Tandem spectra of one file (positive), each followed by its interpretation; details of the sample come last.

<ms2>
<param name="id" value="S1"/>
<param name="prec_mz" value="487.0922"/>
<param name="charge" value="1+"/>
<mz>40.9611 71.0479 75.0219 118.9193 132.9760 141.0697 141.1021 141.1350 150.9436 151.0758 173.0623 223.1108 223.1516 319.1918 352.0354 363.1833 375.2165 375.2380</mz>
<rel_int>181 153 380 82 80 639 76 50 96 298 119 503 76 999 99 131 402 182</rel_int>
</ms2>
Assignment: No annotation. Retention 3.1 min.

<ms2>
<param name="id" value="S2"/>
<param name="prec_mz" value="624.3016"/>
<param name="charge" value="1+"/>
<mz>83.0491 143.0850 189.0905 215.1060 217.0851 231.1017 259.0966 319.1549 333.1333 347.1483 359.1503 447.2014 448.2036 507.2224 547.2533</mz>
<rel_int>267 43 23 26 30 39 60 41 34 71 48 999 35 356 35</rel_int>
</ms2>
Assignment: Main product ions: 507.2224 C26H35O10+, 447.2014 C24H31O8+, 347.1483 C19H23O6+, 83.0491 C5H7O+. Ion C31H46NO12+, likely [M+NH4]+ of C31H42O12; structure open. Likely class: Carboxylic acids and derivatives. Confidence 0.99. Retention 3.1 min.
Ranked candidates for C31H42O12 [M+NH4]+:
CC=C(C)C(=O)OC1C(C)=C2C(C1OC(=O)C(C)=CC)C(C)(OC(C)=O)CC(OC(=O)CCC)C1(O)C2OC(=O)C1(C)O 0.19
CC=C(C)C(=O)OC1C(C)=C2C(C1OC(=O)C=C(C)C)C(C)(OC(C)=O)CC(OC(=O)CCC)C1(O)C2OC(=O)C1(C)O (in silico) 0.06
other 0.75

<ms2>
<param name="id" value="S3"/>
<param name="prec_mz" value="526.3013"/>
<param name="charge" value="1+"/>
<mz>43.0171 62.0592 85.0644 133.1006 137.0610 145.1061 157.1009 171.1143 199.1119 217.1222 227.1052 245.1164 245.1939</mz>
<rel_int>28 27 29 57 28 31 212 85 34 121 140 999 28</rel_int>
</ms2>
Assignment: Main product ions: 245.1164 C15H17O3+, 227.1052 C15H15O2+, 157.1009 C12H13+. Ion C27H44NO9+, likely [M+NH4]+ of C27H40O9; structure open. Likely class: Prenol lipids. Confidence 0.93. Retention 3.1 min.
Ranked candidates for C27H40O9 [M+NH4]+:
CCC(C)C(=O)OC1C=C(C)C2C3OC(=O)C(C)(O)C3C(OC(=O)C(C)CC)CC(C)(OC(C)=O)C12 (in silico) 0.10
other 0.90

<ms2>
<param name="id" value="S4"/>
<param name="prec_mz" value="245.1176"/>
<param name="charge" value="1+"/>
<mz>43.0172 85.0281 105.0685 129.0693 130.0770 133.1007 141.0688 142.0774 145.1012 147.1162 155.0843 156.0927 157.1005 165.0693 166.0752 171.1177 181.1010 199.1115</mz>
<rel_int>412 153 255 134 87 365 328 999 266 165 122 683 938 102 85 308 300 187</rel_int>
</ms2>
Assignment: Peaks explained: 157.1005 C12H13+, 133.1007 C10H13+. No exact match. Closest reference: Psilostachyin B, C=C1C(=O)OC2C1CCC(C)=C1CCC(=O)OC12C ([M+H]+ 263.1278), shifted by -18.0106 (-H2O). That gives C15H17O3+. The scaffold is a hypothesis. May be an in-source fragment of S3. Retention 3.0 min.

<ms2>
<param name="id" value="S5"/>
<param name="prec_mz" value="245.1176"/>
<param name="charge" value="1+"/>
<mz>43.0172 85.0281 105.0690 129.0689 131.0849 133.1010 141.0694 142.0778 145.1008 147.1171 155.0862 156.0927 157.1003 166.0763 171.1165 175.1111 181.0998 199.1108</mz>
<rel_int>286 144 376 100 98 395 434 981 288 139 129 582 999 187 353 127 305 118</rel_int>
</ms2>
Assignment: Peaks explained: 181.0998 C14H13+, 171.1165 C13H15+, 157.1003 C12H13+, 141.0694 C11H9+, 133.1010 C10H13+, 105.0690 C8H9+. Ion formula C15H17O3+; adduct and structure open. Possibly formed in the source. Confidence 1.00. Retention 3.0 min.

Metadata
Species: Thapsia garganica
Preparation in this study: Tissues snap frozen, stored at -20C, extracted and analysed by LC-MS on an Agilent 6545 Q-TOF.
Study: Thapsia Chemical Defense
Tags: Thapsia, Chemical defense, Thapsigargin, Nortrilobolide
